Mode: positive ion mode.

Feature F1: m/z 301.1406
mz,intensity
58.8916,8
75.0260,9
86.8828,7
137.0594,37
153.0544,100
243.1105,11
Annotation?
No annotation. It comes off at 767 s.

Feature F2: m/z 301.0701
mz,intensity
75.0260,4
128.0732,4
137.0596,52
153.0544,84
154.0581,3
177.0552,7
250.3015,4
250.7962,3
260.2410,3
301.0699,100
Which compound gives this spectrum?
Composition C16H13O6+; not identified further. Confidence 1.00. It comes off at 717 s.
Peak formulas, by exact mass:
  137.0596 = C8H9O2+
  153.0544 = C8H9O3+
  177.0552 = C10H9O3+
  301.0699 = precursor

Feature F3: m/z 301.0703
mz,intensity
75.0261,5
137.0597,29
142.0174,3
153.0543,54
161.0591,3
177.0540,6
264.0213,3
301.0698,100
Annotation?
Composition C16H13O6+; not identified further. Confidence 1.00. It comes off at 728 s.
Peak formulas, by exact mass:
  137.0597 = C8H9O2+
  153.0543 = C8H9O3+
  161.0591 = C10H9O2+
  177.0540 = C10H9O3+
  301.0698 = precursor

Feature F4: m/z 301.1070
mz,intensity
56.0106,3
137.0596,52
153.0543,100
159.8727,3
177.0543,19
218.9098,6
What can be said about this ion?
Ion C17H17O5+, likely [M+H]+ of C17H16O5; structure open. Confidence 0.98. It comes off at 859 s.
Peak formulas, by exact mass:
  137.0596 = C8H9O2+
  153.0543 = C8H9O3+
  177.0543 = C10H9O3+
Ranked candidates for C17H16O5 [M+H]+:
  8-Hydroxy-3,9-dimethoxypterocarpan, COc1ccc2c(c1)OCC1c3cc(O)c(OC)cc3OC21, p=8%
  4-Hydroxyhomopterocarpin, COc1ccc2c(c1)OC1c3ccc(OC)c(O)c3OCC21, p=5%
  none of these, p=87%

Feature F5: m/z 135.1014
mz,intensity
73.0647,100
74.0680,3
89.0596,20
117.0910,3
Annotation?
Composition C6H15O3+; not identified further. Confidence 1.00. It comes off at 785 s.
Peak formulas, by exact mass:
  73.0647 = C4H9O+
  89.0596 = C4H9O2+

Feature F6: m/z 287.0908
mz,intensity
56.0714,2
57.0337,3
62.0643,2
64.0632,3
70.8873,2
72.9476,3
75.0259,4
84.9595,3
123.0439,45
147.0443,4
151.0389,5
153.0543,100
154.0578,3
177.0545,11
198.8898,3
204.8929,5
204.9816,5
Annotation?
Ion C16H15O5+, likely [M+H]+ of C16H14O5; structure open. Confidence 0.95. It comes off at 864 s.
Peak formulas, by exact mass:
  123.0439 = C7H7O2+
  147.0443 = C9H7O2+
  151.0389 = C8H7O3+
  153.0543 = C8H9O3+
  177.0545 = C10H9O3+

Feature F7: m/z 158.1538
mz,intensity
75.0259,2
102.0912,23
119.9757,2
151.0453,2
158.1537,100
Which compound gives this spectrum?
Ion C9H20NO+, likely [M+H]+ of C9H19NO; structure open. Confidence 0.92. It comes off at 762 s.
Peak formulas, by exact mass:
  102.0912 = C5H12NO+
  158.1537 = precursor

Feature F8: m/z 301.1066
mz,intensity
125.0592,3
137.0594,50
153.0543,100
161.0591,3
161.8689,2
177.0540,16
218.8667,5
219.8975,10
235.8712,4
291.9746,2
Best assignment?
Ion C17H17O5+, likely [M+H]+ of C17H16O5; structure open. Confidence 0.97. It comes off at 880 s.
Peak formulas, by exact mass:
  137.0594 = C8H9O2+
  153.0543 = C8H9O3+
  177.0540 = C10H9O3+
Ranked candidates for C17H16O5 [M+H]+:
  8-Hydroxy-3,9-dimethoxypterocarpan, COc1ccc2c(c1)OCC1c3cc(O)c(OC)cc3OC21, p=8%
  4-Hydroxyhomopterocarpin, COc1ccc2c(c1)OC1c3ccc(OC)c(O)c3OCC21, p=5%
  none of these, p=87%

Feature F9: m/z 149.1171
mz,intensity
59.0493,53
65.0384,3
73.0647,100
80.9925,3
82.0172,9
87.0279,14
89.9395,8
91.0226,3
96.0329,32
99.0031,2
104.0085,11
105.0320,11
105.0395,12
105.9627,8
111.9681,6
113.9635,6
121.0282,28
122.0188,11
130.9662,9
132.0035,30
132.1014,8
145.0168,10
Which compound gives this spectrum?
Ion C7H17O3+, likely [M+H]+ of C7H16O3; structure open. Likely class: Organooxygen compounds. Confidence 0.95. It comes off at 879 s.
Peak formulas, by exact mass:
  59.0493 = C3H7O+
  73.0647 = C4H9O+
Ranked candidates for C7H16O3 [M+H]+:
  1-(1-methoxypropan-2-yloxy)propan-2-ol, COCC(C)OCC(C)O, p=8%
  2-(2-methoxypropoxy)propan-1-ol, COC(C)COC(C)CO, p=3%
  1-(2-methoxypropoxy)propan-2-ol, COC(C)COCC(C)O, p=3%
  none of these, p=86%

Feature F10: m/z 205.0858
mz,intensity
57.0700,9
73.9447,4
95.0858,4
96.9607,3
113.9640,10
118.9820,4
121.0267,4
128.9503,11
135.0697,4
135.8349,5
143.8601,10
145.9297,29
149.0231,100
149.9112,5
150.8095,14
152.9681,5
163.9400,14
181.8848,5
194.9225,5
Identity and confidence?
Composition C12H13O3+; not identified further. Confidence 0.98. It comes off at 886 s.
Peak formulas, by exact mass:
  57.0700 = C4H9+
  149.0231 = C8H5O3+
Ranked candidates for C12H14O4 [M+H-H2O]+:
  Diethyl phthalate, CCOC(=O)c1ccccc1C(=O)OCC, p=21%
  Monobutyl phthalate, CCCCOC(=O)c1ccccc1C(=O)O, p=10%
  none of these, p=69%

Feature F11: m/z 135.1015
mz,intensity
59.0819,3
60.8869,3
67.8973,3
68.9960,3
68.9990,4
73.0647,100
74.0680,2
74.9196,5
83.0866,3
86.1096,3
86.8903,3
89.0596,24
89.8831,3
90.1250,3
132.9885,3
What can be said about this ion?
Composition C6H15O3+; not identified further. This ion alone may not settle the call. Confidence 0.98. It comes off at 828 s.
Peak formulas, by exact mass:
  73.0647 = C4H9O+
  89.0596 = C4H9O2+

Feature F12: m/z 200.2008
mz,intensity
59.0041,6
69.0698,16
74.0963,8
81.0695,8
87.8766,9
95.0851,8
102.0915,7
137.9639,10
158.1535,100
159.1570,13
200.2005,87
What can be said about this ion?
Ion C12H26NO+, likely [M+H]+ of C12H25NO; structure open. Confidence 0.94. It comes off at 839 s.
Peak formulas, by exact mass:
  69.0698 = C5H9+
  74.0963 = C4H12N+
  81.0695 = C6H9+
  95.0851 = C7H11+
  102.0915 = C5H12NO+
  158.1535 = C9H20NO+
  200.2005 = precursor

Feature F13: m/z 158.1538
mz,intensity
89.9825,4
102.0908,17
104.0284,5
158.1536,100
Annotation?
Ion C9H20NO+, likely [M+H]+ of C9H19NO; structure open. Confidence 0.91. It comes off at 798 s.
Peak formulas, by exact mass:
  102.0908 = C5H12NO+
  158.1536 = precursor

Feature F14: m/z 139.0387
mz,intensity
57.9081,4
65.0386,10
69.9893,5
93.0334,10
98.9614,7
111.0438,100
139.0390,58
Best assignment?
Composition C7H7O3+; not identified further. Confidence 1.00. It comes off at 711 s.
Peak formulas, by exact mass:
  65.0386 = C5H5+
  93.0334 = C6H5O+
  111.0438 = C6H7O2+
  139.0390 = precursor

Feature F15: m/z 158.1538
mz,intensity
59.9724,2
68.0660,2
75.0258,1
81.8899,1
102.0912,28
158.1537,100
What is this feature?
Ion C9H20NO+, likely [M+H]+ of C9H19NO; structure open. Confidence 0.92. It comes off at 822 s.
Peak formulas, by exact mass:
  102.0912 = C5H12NO+
  158.1537 = precursor

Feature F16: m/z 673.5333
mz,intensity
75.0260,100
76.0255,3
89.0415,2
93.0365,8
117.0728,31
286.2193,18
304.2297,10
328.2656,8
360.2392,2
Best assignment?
No annotation. It comes off at 803 s.

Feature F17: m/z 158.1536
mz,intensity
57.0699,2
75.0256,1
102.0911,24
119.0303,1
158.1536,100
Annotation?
Ion C9H20NO+, likely [M+H]+ of C9H19NO; structure open. Confidence 0.92. It comes off at 737 s.
Peak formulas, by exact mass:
  57.0699 = C4H9+
  102.0911 = C5H12NO+
  158.1536 = precursor
Ranked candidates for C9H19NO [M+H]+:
  N,N-dibutylformamide, CCCCN(C=O)CCCC, p=30%
  N-butyl-N-(2-methylpropyl)formamide, CCCCN(C=O)CC(C)C, p=4%
  none of these, p=66%

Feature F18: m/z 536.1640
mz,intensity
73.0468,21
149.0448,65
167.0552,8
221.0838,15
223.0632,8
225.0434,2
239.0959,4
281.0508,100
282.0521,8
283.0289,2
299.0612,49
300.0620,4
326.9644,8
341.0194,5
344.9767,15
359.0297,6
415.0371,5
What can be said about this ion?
Not annotated. It comes off at 820 s.

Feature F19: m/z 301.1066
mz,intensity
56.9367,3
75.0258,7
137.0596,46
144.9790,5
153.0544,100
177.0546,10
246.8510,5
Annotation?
Ion C17H17O5+, likely [M+H]+ of C17H16O5; structure open. Confidence 0.98. It comes off at 725 s.
Peak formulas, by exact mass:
  137.0596 = C8H9O2+
  153.0544 = C8H9O3+
  177.0546 = C10H9O3+
Ranked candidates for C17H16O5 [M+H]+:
  8-Hydroxy-3,9-dimethoxypterocarpan, COc1ccc2c(c1)OCC1c3cc(O)c(OC)cc3OC21, p=8%
  4-Hydroxyhomopterocarpin, COc1ccc2c(c1)OC1c3ccc(OC)c(O)c3OCC21, p=5%
  none of these, p=87%

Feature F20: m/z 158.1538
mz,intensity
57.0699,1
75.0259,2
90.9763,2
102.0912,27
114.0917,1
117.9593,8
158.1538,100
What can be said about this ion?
Ion C9H20NO+, likely [M+H]+ of C9H19NO; structure open. Confidence 0.94. It comes off at 847 s.
Peak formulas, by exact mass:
  57.0699 = C4H9+
  102.0912 = C5H12NO+
  114.0917 = C6H12NO+
  158.1538 = precursor

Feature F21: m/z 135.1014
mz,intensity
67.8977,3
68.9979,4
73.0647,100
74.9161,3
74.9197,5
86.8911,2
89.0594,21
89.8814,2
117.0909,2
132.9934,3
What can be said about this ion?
Composition C6H15O3+; not identified further. This ion alone may not settle the call. Confidence 0.98. It comes off at 774 s.
Peak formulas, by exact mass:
  73.0647 = C4H9O+
  89.0594 = C4H9O2+

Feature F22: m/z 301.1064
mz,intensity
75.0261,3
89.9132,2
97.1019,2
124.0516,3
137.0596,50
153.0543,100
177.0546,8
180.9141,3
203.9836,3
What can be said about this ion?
Ion C17H17O5+, likely [M+H]+ of C17H16O5; structure open. Confidence 0.98. It comes off at 713 s.
Peak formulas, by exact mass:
  137.0596 = C8H9O2+
  153.0543 = C8H9O3+
  177.0546 = C10H9O3+
Ranked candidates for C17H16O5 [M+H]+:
  8-Hydroxy-3,9-dimethoxypterocarpan, COc1ccc2c(c1)OCC1c3cc(O)c(OC)cc3OC21, p=8%
  4-Hydroxyhomopterocarpin, COc1ccc2c(c1)OC1c3ccc(OC)c(O)c3OCC21, p=5%
  none of these, p=87%

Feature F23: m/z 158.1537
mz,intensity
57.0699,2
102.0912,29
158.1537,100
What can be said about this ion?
Ion C9H20NO+, likely [M+H]+ of C9H19NO; structure open. Confidence 0.98. It comes off at 785 s.
Peak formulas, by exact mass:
  57.0699 = C4H9+
  102.0912 = C5H12NO+
  158.1537 = precursor

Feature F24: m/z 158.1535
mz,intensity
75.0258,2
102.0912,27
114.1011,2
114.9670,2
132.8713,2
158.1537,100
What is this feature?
Ion C9H20NO+, likely [M+H]+ of C9H19NO; structure open. Confidence 0.93. It comes off at 774 s.
Peak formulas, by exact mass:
  102.0912 = C5H12NO+
  158.1537 = precursor

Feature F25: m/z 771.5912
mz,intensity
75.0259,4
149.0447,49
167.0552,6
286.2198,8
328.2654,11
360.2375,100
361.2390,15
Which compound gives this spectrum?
No confident match or formula. It comes off at 836 s.

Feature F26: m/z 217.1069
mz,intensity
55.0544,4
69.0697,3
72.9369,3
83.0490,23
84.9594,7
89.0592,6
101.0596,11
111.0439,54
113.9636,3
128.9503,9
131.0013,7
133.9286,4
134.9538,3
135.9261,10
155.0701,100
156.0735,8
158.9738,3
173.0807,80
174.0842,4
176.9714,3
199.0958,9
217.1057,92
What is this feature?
Composition C10H17O5+; not identified further. Confidence 0.99. It comes off at 867 s.
Peak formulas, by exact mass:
  83.0490 = C5H7O+
  89.0592 = C4H9O2+
  101.0596 = C5H9O2+
  111.0439 = C6H7O2+
  155.0701 = C8H11O3+
  173.0807 = C8H13O4+
  199.0958 = C10H15O4+
  217.1057 = precursor

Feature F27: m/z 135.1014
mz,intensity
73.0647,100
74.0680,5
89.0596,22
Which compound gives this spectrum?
Composition C6H15O3+; not identified further. Confidence 1.00. It comes off at 839 s.
Peak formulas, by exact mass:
  73.0647 = C4H9O+
  89.0596 = C4H9O2+

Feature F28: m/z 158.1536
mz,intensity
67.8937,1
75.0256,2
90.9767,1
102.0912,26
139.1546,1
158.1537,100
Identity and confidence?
Ion C9H20NO+, likely [M+H]+ of C9H19NO; structure open. Confidence 0.92. It comes off at 837 s.
Peak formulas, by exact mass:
  102.0912 = C5H12NO+
  158.1537 = precursor

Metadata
Listed for the study as a whole: Aspergillaceae sp., Meruliaceae sp.
Mass spectrometer: Q Exactive Plus
Study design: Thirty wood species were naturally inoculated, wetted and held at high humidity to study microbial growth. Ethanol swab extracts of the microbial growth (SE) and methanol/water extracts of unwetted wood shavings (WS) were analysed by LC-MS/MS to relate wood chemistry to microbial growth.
Extract: 50/50 methanol/water
Material: unwetted wood shavings
Project: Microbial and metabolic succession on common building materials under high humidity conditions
